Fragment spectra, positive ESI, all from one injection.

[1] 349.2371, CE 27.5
55.0551 14 C4H7+
57.0343 27 C3H5O+
67.0550 31 C5H7+
69.0706 15 C5H9+
79.0549 38 C6H7+
81.0705 39 C6H9+
91.0548 50 C7H7+
93.0704 46 C7H9+
95.0860 28 C7H11+
105.0703 53 C8H9+
107.0859 28 C8H11+
109.1015 14 C8H13+
117.0701 24 C9H9+
119.0858 50 C9H11+
121.1013 14 C9H13+
131.0856 27 C10H11+
133.1012 25 C10H13+
145.1012 42 C11H13+
147.0440 21 C9H7O2+
147.1168 22 C11H15+
157.1013 18 C12H13+
159.1168 45 C12H15+
163.0390 29 C9H7O3+
185.1326 23 C14H17+
239.1793 21 C18H23+
257.1900 43 C18H25O+
275.2005 34 C18H27O2+
349.2370 100 C21H33O4+ (precursor)
What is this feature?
Ion formula C21H33O4+; adduct and structure open.

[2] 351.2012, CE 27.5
55.0550 6 C4H7+
67.0551 5 C5H7+
69.0343 7 C4H5O+
69.0708 6 C5H9+
71.0499 20 C4H7O+
79.0550 9 C6H7+
81.0706 25 C6H9+
83.0863 4
85.0292 10 C4H5O2+
91.0547 9 C7H7+
93.0706 18 C7H9+
95.0500 4
103.0549 4 C8H7+
105.0706 5 C8H9+
106.0658 14
107.0494 6 C7H7O+
107.0858 19 C8H11+
109.1017 6 C8H13+
116.9866 4
119.0858 4 C9H11+
131.0494 33 C9H7O+
135.1168 28 C10H15+
148.0760 7
153.1275 100 C10H17O+
163.0402 4
171.1387 7 C10H19O2+
189.0535 4
190.0865 7
Annotation?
Ion C16H31O8+, likely [M+H]+ of C16H30O8; structure open.

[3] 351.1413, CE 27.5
67.0549 1 C5H7+
69.0342 1 C4H5O+
85.0289 1 C4H5O2+
88.0159 1
97.0287 1 C5H5O2+
109.0287 1 C6H5O2+
109.1015 1 C8H13+
121.0647 1 C8H9O+
123.1174 1 C9H15+
125.0600 1 C7H9O2+
127.0389 1 C6H7O3+
149.0964 1 C10H13O+
161.0591 1 C10H9O2+
171.0779 5 C10H12NaO+
189.0892 1 C10H14NaO2+
189.1270 2 C13H17O+
203.0526 5 C6H12NaO6+
207.1376 1 C13H19O2+
333.1714 1
334.1614 1
351.1413 100 C16H24NaO7+ (precursor)
What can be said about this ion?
Ion C16H24NaO7+, likely [M+Na]+ of C16H24O7; structure open.

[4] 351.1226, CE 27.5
202.0776 7
203.0850 5 C16H11+
219.0803 8 C16H11O+
220.0879 4
230.0725 6
231.0804 12 C17H11O+
246.0677 6
247.0749 10 C17H11O2+
248.0831 11 C17H12O2+•
258.0672 5
259.0752 10 C18H11O2+
260.0830 7
261.0553 6 C17H9O3+
263.1068 4 C18H15O2+
273.0909 19 C19H13O2+
274.0618 4
275.0698 8 C18H11O3+
276.0779 19 C18H12O3+•
277.0859 7 C18H13O3+
289.0853 10 C19H13O3+
290.0934 16 C19H14O3+•
291.1010 15 C19H15O3+
301.0864 10 C20H13O3+
304.0730 14 C19H12O4+•
305.0805 10 C19H13O4+
319.0963 100 C20H15O4+
320.1029 19
351.1226 54 C21H19O5+ (precursor)
What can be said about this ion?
Ion formula C21H19O5+; adduct and structure open.

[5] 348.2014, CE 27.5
60.0452 21
67.0550 5 C5H7+
79.0549 2
81.0705 17 C6H9+
85.0290 3
93.0704 2
95.0860 5 C7H11+
107.0858 2
109.1016 3
123.1170 100 C9H15+
151.1117 10 C10H15O+
169.1223 38 C10H17O2+
312.2531 2
330.2639 8
Identity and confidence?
Ion formula C16H30NO7+; adduct and structure open.

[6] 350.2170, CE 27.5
55.0551 2
69.0342 4
69.0707 7 C5H9+
79.0550 17 C6H7+
81.0344 2
81.0707 4 C6H9+
83.0862 3
85.0290 16 C4H5O2+
91.0550 5 C7H7+
93.0705 36 C7H9+
95.0859 4
97.0288 4
97.0653 3
105.0702 3
107.0859 31 C8H11+
109.0284 2
109.1017 2
127.0391 5 C6H7O3+
133.1009 2
135.1169 100 C10H15+
136.1203 2
145.0495 6 C6H9O4+
153.1273 8 C10H17O+
163.0604 4
Which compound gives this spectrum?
Ion C16H32NO7+, likely [M+NH4]+ of C16H28O7; structure open. Class: Prenol lipids.

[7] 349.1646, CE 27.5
55.0551 5 C4H7+
67.0551 2
69.0343 3
79.0549 3
81.0706 7 C6H9+
83.0500 5 C5H7O+
91.0547 8 C7H7+
93.0706 2
95.0497 2
95.0861 3
105.0704 2
107.0859 4
119.0495 19 C8H7O+
121.1012 3
123.0807 4 C8H11O+
137.0959 3
147.0441 100 C9H7O2+
149.0963 2
165.0549 4
167.1068 13 C10H15O2+
What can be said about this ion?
Ion C19H25O6+, likely [M+H]+ of C19H24O6; structure open. Class: Cinnamic acids and derivatives.

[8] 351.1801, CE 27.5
55.0551 6 C4H7+
56.9654 3
67.0550 7 C5H7+
69.0707 18 C5H9+
79.0548 7 C6H7+
81.0705 11 C6H9+
89.0391 7 C7H5+
91.0548 8 C7H7+
93.0704 17 C7H9+
95.0861 7 C7H11+
105.0700 5 C8H9+
107.0860 14 C8H11+
109.1015 7 C8H13+
117.0337 9 C8H5O+
119.0494 4
119.0859 5 C9H11+
121.1011 4 C9H13+
133.1012 4 C10H13+
135.0440 20 C8H7O2+
135.1169 13 C10H15+
137.0596 10 C8H9O2+
145.0282 12 C9H5O2+
147.0440 13 C9H7O2+
153.1273 18 C10H17O+
163.0390 100 C9H7O3+
239.0222 4
259.2065 4
333.1685 4
What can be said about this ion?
Ion C19H27O6+, likely [M+H]+ of C19H26O6; structure open.

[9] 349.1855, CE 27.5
55.0550 3
57.0707 4
59.0498 2
67.0551 9 C5H7+
69.0342 6 C4H5O+
69.0707 3
70.0658 7
71.0498 4 C4H7O+
81.0707 10 C6H9+
83.0498 100 C5H7O+
85.0291 16 C4H5O2+
86.0970 6
87.0809 4
91.0549 2
93.0704 6 C7H9+
95.0498 2
97.0288 4
105.0707 2
107.0857 14 C8H11+
109.0290 3
109.1015 42 C8H13+
123.1172 8 C9H15+
127.0391 4
133.1014 5 C10H13+
151.1118 18 C10H15O+
169.1225 52 C10H17O2+
187.1330 51 C10H19O3+
192.1021 3
What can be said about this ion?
Ion C16H29O8+, likely [M+H]+ of C16H28O8; structure open.

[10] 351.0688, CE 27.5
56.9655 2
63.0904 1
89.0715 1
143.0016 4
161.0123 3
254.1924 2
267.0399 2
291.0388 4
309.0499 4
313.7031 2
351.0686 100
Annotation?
Unassigned.

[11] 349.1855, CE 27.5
55.0550 4
59.0500 27 C3H7O+
67.0550 7 C5H7+
69.0342 7 C4H5O+
71.0498 8 C4H7O+
79.0548 10 C6H7+
81.0705 49 C6H9+
83.0861 4 C6H11+
85.0290 13 C4H5O2+
87.0446 13 C4H7O2+
91.0547 15 C7H7+
93.0704 74 C7H9+
95.0497 5 C6H7O+
95.0859 5 C7H11+
100.1124 6
105.0703 24 C8H9+
107.0859 11 C8H11+
109.0651 5 C7H9O+
109.1015 11 C8H13+
111.0808 40 C7H11O+
121.1012 13 C9H13+
123.1170 21 C9H15+
133.1012 23 C10H13+
151.1117 38 C10H15O+
169.0981 4
169.1223 100 C10H17O2+
187.1327 23 C10H19O3+
276.7274 4
Best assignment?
Ion C16H29O8+, likely [M+H]+ of C16H28O8; structure open.

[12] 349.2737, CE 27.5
57.0707 4 C4H9+
67.0551 3
69.0707 2
71.0862 2
81.0705 6 C6H9+
85.0655 2
93.0704 2
95.0861 5 C7H11+
109.0652 17 C7H9O+
122.0728 2
123.0807 22 C8H11O+
135.0806 3
179.1431 100 C12H19O+
180.1465 3
193.1586 2
331.2628 2
349.2737 93 C22H37O3+ (precursor)
What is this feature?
Ion formula C22H37O3+; adduct and structure open. Class: Fatty Acyls.

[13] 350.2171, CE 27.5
55.0550 2
69.0341 2
69.0706 5 C5H9+
79.0549 15 C6H7+
81.0341 2
81.0705 2
85.0290 16 C4H5O2+
91.0548 4
93.0704 28 C7H9+
95.0496 2
95.0859 4
97.0288 3
97.0652 2
107.0859 29 C8H11+
109.1015 2
127.0389 4 C6H7O3+
135.1168 100 C10H15+
145.0495 6 C6H9O4+
153.1272 8 C10H17O+
163.0602 5 C6H11O5+
Which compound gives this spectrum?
Ion C16H32NO7+, likely [M+NH4]+ of C16H28O7; structure open. Class: Prenol lipids.
Possible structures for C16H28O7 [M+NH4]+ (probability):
- CC(C)C1(OC2OC(CO)C(O)C(O)C2O)CC=C(CO)CC1: 5%
- CC(C)=CCC(O)C(C)=CCOC1OC(CO)C(O)C(O)C1O: 5%
- other: 90%

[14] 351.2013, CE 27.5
67.0549 4
69.0342 4 C4H5O+
69.0707 14 C5H9+
70.0965 7
71.0499 23 C4H7O+
73.0654 4 C4H9O+
79.0549 8 C6H7+
81.0705 30 C6H9+
83.0499 3
85.0291 17 C4H5O2+
85.0656 10 C5H9O+
93.0705 29 C7H9+
95.0860 6 C7H11+
97.0289 5 C5H5O2+
97.0652 44 C6H9O+
107.0860 22 C8H11+
109.1015 19 C8H13+
123.1170 12 C9H15+
127.0392 3
127.1121 10 C8H15O+
131.0496 3
135.1168 40 C10H15+
141.1274 43 C9H17O+
153.1274 78 C10H17O+
155.1071 7 C9H15O2+
171.1380 100 C10H19O2+
173.1173 4
189.1486 61 C10H21O3+
Which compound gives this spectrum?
Ion C16H31O8+, likely [M+H]+ of C16H30O8; structure open.

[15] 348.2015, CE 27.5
60.0451 3
67.0551 5 C5H7+
81.0705 12 C6H9+
85.0290 6 C4H5O2+
93.0704 4
95.0495 3
95.0860 3
105.0702 4
107.0859 9 C8H11+
109.0653 4
109.1015 100 C8H13+
110.1050 2
123.1170 50 C9H15+
133.1011 6 C10H13+
151.1118 65 C10H15O+
169.1224 61 C10H17O2+
243.1131 2
Best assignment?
Ion C16H30NO7+, likely [M+NH4]+ of C16H26O7; structure open.

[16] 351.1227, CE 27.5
81.0331 5 C5H5O+
119.0495 5 C8H7O+
147.0440 5 C9H7O2+
202.0780 6
203.0856 5 C16H11+
207.0645 9 C11H11O4+
219.0805 7 C16H11O+
230.0723 7
231.0805 14 C17H11O+
246.0672 5
247.0756 11 C17H11O2+
248.0829 10 C17H12O2+•
259.0752 10 C18H11O2+
260.0826 5
261.0550 5 C17H9O3+
273.0910 19 C19H13O2+
275.0699 7 C18H11O3+
276.0779 19 C18H12O3+•
277.0858 6 C18H13O3+
289.0854 9 C19H13O3+
290.0931 13 C19H14O3+•
291.1016 13 C19H15O3+
301.0860 9 C20H13O3+
304.0727 14 C19H12O4+•
305.0807 10 C19H13O4+
319.0964 100 C20H15O4+
320.1032 19
351.1226 55 C21H19O5+ (precursor)
What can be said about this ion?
Ion formula C21H19O5+; adduct and structure open.

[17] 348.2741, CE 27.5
55.0551 3
56.0503 4
60.0452 100 C2H6NO+
67.0550 13 C5H7+
69.0707 5 C5H9+
71.0499 3
74.0608 3
79.0549 10 C6H7+
81.0705 23 C6H9+
85.0291 5 C4H5O2+
91.0548 8 C7H7+
93.0704 10 C7H9+
95.0860 10 C7H11+
105.0702 7 C8H9+
107.0859 7 C8H11+
109.1017 7 C8H13+
119.0859 4
121.1013 5 C9H13+
123.1170 46 C9H15+
133.1012 7 C10H13+
135.1171 3
151.1116 7 C10H15O+
169.1223 26 C10H17O2+
276.2324 3
294.2430 5 C18H32NO2+
312.2534 8 C18H34NO3+
330.2638 36 C18H36NO4+
348.2743 93 C18H38NO5+ (precursor)
Annotation?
Ion C18H38NO5+, likely [M+H]+ of C18H37NO5; structure open.

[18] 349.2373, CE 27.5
55.0551 47 C4H7+
57.0344 15 C3H5O+
67.0551 51 C5H7+
69.0707 23 C5H9+
79.0549 100 C6H7+
81.0706 48 C6H9+
83.0498 24 C5H7O+
91.0548 45 C7H7+
93.0704 69 C7H9+
95.0497 17 C6H7O+
95.0861 30 C7H11+
105.0702 39 C8H9+
107.0495 25 C7H7O+
107.0859 57 C8H11+
109.1016 25 C8H13+
117.0705 15 C9H9+
119.0861 22 C9H11+
121.1017 26 C9H13+
123.0808 17 C8H11O+
125.0963 17 C8H13O+
131.0857 16 C10H11+
133.1014 25 C10H13+
145.1014 16 C11H13+
147.1170 19 C11H15+
149.0963 51 C10H13O+
179.1429 31 C12H19O+
275.2008 52 C18H27O2+
349.2366 76 C21H33O4+ (precursor)
What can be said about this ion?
Ion formula C21H33O4+; adduct and structure open.
Possible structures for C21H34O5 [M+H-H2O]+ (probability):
- CCC=CCC1C(=O)C=CC1CCCCCCCC(=O)OCC(O)CO: 38%
- other: 62%

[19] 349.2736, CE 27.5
55.0551 4 C4H7+
57.0707 2
67.0550 5 C5H7+
69.0707 9 C5H9+
79.0548 3 C6H7+
81.0706 8 C6H9+
83.0861 3 C6H11+
91.0548 2
93.0704 4 C7H9+
95.0860 5 C7H11+
97.0652 2
105.0704 2
107.0860 4 C8H11+
109.0651 9 C7H9O+
109.1015 3 C8H13+
111.0806 2
119.0856 2 C9H11+
121.1015 4 C9H13+
123.0806 55 C8H11O+
133.1014 2 C10H13+
135.0802 4 C9H11O+
135.1171 2
137.0961 3 C9H13O+
179.1431 9 C12H19O+
275.2011 2
293.2109 16 C18H29O3+
331.2633 2
349.2736 100 C22H37O3+ (precursor)
What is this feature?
Ion C22H37O3+, likely [M+H]+ of C22H36O3; structure open.
Possible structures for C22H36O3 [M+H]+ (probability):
- CCCC=Cc1oc(CCCCCCCCCCC(=O)O)c(C)c1C: 41%
- other: 59%

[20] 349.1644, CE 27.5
55.0550 2
67.0551 6
69.0706 3
79.0549 7 C6H7+
81.0705 8 C6H9+
89.0391 6 C7H5+
91.0547 7 C7H7+
93.0704 6
95.0859 4 C7H11+
105.0703 12 C8H9+
107.0493 2 C7H7O+
107.0858 11 C8H11+
109.1015 34
117.0338 8
119.0493 5
119.0857 3 C9H11+
121.1011 2 C9H13+
123.1170 3
131.0854 2 C10H11+
133.1013 15 C10H13+
135.0441 19 C8H7O2+
145.0283 12 C9H5O2+
145.1008 3 C11H13+
147.0440 17
151.1115 9
163.0389 100 C9H7O3+
181.0495 6 C9H9O4+
275.2000 4
What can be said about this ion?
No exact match. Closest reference: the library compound, CC1CCC2C(C)(C)C(O)C(O)CC2(C)C12Cc1c(O)cc(CO)c(C=O)c1O2 ([M+H]+ 405.2272), shifted by -56.0626 (-C4H8). Formula C19H24O6, [M+H]+. The scaffold is a hypothesis.

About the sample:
Study organism: Michelia maudiae
Mass spectrometer: Q Exactive
Title: Reference metabolome of Michelia maudiae, several tissues, redundant spectra removed
